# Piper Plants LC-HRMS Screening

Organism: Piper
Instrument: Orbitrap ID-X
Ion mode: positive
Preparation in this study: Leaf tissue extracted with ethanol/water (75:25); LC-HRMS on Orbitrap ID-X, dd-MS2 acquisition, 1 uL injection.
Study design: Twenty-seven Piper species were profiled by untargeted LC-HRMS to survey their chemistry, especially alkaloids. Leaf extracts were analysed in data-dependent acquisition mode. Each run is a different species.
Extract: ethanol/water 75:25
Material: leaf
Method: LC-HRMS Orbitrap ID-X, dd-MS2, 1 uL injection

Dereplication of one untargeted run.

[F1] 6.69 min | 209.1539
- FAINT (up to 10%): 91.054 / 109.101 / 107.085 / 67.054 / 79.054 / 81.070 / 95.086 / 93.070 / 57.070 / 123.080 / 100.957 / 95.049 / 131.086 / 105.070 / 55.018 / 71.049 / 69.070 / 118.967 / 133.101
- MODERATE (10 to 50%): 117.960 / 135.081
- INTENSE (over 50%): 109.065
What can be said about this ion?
Ion C13H21O2+, likely [M+H]+ of C13H20O2; structure open.
Peak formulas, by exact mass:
  135.081 = C9H11O+ (loss of C4H10O)
  131.086 = C10H11+ (loss of C3H10O2)
  123.080 = C8H11O+ (loss of C5H10O)
  109.101 = C8H13+
  109.065 = C7H9O+
  107.085 = C8H11+
  105.070 = C8H9+
  95.086 = C7H11+
  95.049 = C6H7O+
  93.070 = C7H9+
  91.054 = C7H7+
  81.070 = C6H9+
  79.054 = C6H7+
  67.054 = C5H7+
  57.070 = C4H9+
  55.018 = C3H3O+

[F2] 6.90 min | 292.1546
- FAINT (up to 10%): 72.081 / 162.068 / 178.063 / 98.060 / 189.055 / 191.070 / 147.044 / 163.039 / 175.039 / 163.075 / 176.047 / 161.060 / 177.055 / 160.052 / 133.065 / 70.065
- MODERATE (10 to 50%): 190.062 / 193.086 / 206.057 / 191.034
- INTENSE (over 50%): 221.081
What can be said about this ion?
Ion formula C16H22NO4+; adduct and structure open. Class: Cinnamic acids and derivatives.
Peak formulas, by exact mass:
  221.081 = C12H13O4+ (loss of C4H9N)
  206.057 = C11H10O4+•
  193.086 = C11H13O3+ (loss of C5H9NO)
  191.034 = C10H7O4+
  190.062 = C11H10O3+•
  189.055 = C11H9O3+
  98.060 = C5H8NO+
  72.081 = C4H10N+

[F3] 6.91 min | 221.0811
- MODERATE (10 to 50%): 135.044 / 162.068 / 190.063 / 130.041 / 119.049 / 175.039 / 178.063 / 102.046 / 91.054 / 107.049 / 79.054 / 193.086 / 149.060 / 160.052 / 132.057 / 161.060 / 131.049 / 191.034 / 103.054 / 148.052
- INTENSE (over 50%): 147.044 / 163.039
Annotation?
Ion formula C12H13O4+; adduct and structure open. Class: Cinnamic acids and derivatives.
Peak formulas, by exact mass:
  193.086 = C11H13O3+ (loss of CO)
  191.034 = C10H7O4+ (loss of C2H6)
  190.063 = C11H10O3+•
  178.063 = C10H10O3+•
  175.039 = C10H7O3+ (loss of C2H6O)
  163.039 = C9H7O3+ (loss of C3H6O)
  162.068 = C10H10O2+•
  161.060 = C10H9O2+ (loss of C2H4O2)
  160.052 = C10H8O2+•
  149.060 = C9H9O2+ (loss of C3H4O2)
  148.052 = C9H8O2+•
  147.044 = C9H7O2+ (loss of C3H6O2)
  135.044 = C8H7O2+ (loss of C4H6O2)
  132.057 = C9H8O+•
  131.049 = C9H7O+ (loss of C3H6O3)
  130.041 = C9H6O+•
  119.049 = C8H7O+
  107.049 = C7H7O+
  103.054 = C8H7+
  102.046 = C8H6+•
  91.054 = C7H7+
  79.054 = C6H7+

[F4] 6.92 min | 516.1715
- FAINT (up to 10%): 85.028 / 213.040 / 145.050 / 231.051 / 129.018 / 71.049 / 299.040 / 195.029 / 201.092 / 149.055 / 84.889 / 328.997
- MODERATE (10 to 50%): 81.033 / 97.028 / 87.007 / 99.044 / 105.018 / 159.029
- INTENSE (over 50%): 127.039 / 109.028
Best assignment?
Ion C22H30NO13+, likely [M+NH4]+ of C22H26O13; structure open.
Peak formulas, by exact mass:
  231.051 = C9H11O7+
  213.040 = C9H9O6+
  159.029 = C6H7O5+
  145.050 = C6H9O4+
  129.018 = C5H5O4+
  127.039 = C6H7O3+
  109.028 = C6H5O2+
  105.018 = C3H5O4+
  99.044 = C5H7O2+
  97.028 = C5H5O2+
  87.007 = C3H3O3+
  85.028 = C4H5O2+
  81.033 = C5H5O+
  71.049 = C4H7O+

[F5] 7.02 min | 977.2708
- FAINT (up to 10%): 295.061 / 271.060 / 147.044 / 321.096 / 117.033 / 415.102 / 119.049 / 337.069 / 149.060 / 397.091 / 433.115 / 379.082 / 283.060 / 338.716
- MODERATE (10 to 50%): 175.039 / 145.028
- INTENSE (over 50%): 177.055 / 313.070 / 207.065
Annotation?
Ion formula C48H49O22+; adduct and structure open. Class: Flavonoids.
Peak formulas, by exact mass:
  415.102 = C21H19O9+
  321.096 = C16H17O7+
  313.070 = C17H13O6+
  295.061 = C17H11O5+
  271.060 = C15H11O5+
  207.065 = C11H11O4+
  177.055 = C10H9O3+
  175.039 = C10H7O3+
  147.044 = C9H7O2+
  145.028 = C9H5O2+
  117.033 = C8H5O+

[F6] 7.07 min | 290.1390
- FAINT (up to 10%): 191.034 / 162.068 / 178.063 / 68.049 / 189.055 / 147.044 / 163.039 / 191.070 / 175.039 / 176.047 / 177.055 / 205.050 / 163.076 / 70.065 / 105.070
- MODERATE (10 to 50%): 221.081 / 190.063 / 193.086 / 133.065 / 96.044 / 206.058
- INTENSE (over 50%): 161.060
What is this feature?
Ion C16H20NO4+, likely [M+H]+ of C16H19NO4; structure open. Class: Cinnamic acids and derivatives.
Peak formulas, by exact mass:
  221.081 = C12H13O4+ (loss of C4H7N)
  206.058 = C11H10O4+•
  193.086 = C11H13O3+ (loss of C5H7NO)
  191.034 = C10H7O4+ (loss of C6H13N)
  190.063 = C11H10O3+•
  161.060 = C10H9O2+
  133.065 = C9H9O+
  96.044 = C5H6NO+
  68.049 = C4H6N+

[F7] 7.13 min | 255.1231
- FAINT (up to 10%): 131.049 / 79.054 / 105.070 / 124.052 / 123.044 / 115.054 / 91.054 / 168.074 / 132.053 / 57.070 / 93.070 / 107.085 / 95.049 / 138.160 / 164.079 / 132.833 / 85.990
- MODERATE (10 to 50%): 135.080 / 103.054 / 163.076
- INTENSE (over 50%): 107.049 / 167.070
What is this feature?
Ion C13H19O5+, likely [M+H]+ of C13H18O5; structure open.
Chance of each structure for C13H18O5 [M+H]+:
  COc1cc(CCCOC(C)=O)cc(OC)c1O (in silico) 19%
  something else 81%
Peak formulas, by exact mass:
  167.070 = C9H11O3+ (loss of C4H8O2)
  163.076 = C10H11O2+ (loss of C3H8O3)
  135.080 = C9H11O+
  131.049 = C9H7O+
  123.044 = C7H7O2+
  115.054 = C9H7+
  107.049 = C7H7O+
  105.070 = C8H9+
  103.054 = C8H7+
  91.054 = C7H7+
  79.054 = C6H7+

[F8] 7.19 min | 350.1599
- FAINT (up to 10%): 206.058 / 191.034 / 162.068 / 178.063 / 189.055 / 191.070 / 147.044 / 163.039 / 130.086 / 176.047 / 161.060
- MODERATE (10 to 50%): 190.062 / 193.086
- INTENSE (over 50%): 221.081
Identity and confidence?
Ion formula C18H24NO6+; adduct and structure open.
Peak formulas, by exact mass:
  221.081 = C12H13O4+
  193.086 = C11H13O3+
  191.034 = C10H7O4+
  190.062 = C11H10O3+•

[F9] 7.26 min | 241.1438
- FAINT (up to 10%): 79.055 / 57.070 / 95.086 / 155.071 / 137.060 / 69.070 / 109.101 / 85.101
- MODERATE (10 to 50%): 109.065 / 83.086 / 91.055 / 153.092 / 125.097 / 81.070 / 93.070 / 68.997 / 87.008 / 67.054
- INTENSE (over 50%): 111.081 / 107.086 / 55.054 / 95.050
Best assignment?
Ion C13H21O4+, likely [M+H]+ of C13H20O4; structure open.
Peak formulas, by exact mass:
  155.071 = C8H11O3+ (loss of C5H10O)
  153.092 = C9H13O2+ (loss of C4H8O2)
  137.060 = C8H9O2+
  125.097 = C8H13O+
  111.081 = C7H11O+
  109.101 = C8H13+
  109.065 = C7H9O+
  107.086 = C8H11+
  95.086 = C7H11+
  95.050 = C6H7O+
  93.070 = C7H9+
  91.055 = C7H7+
  87.008 = C3H3O3+
  85.101 = C6H13+
  83.086 = C6H11+
  81.070 = C6H9+
  79.055 = C6H7+
  69.070 = C5H9+
  68.997 = C3HO2+
  67.054 = C5H7+
  57.070 = C4H9+
  55.054 = C4H7+

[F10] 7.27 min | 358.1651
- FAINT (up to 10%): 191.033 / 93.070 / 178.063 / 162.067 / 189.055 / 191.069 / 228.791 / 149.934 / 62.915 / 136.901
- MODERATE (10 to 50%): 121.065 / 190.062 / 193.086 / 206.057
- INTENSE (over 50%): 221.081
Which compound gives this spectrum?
Ion formula C20H24NO5+; adduct and structure open. Class: Cinnamic acids and derivatives.
Peak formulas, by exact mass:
  221.081 = C12H13O4+
  206.057 = C11H10O4+•
  193.086 = C11H13O3+
  191.033 = C10H7O4+
  190.062 = C11H10O3+•
  121.065 = C8H9O+
  93.070 = C7H9+

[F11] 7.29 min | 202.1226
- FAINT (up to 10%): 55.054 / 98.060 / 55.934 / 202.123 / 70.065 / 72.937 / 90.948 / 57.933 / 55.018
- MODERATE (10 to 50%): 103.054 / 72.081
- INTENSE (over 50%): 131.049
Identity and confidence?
Ion C13H16NO+, likely [M+H]+ of C13H15NO; structure open. Class: Cinnamic acids and derivatives.
Chance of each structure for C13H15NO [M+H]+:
  1-Cinnamoylpyrrolidine, O=C(C=Cc1ccccc1)N1CCCC1 30%
  something else 70%
Peak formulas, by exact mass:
  202.123 = C13H16NO+ precursor
  131.049 = C9H7O+ (loss of C4H9N)
  103.054 = C8H7+ (loss of C5H9NO)
  98.060 = C5H8NO+
  72.081 = C4H10N+
  55.054 = C4H7+

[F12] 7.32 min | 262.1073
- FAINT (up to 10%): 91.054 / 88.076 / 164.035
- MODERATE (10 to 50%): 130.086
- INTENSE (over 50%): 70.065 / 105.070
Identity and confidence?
Best ion formula, uncertain: C14H16NO4+.
Peak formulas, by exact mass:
  130.086 = C6H12NO2+
  105.070 = C8H9+
  91.054 = C7H7+
  88.076 = C4H10NO+
  70.065 = C4H8N+
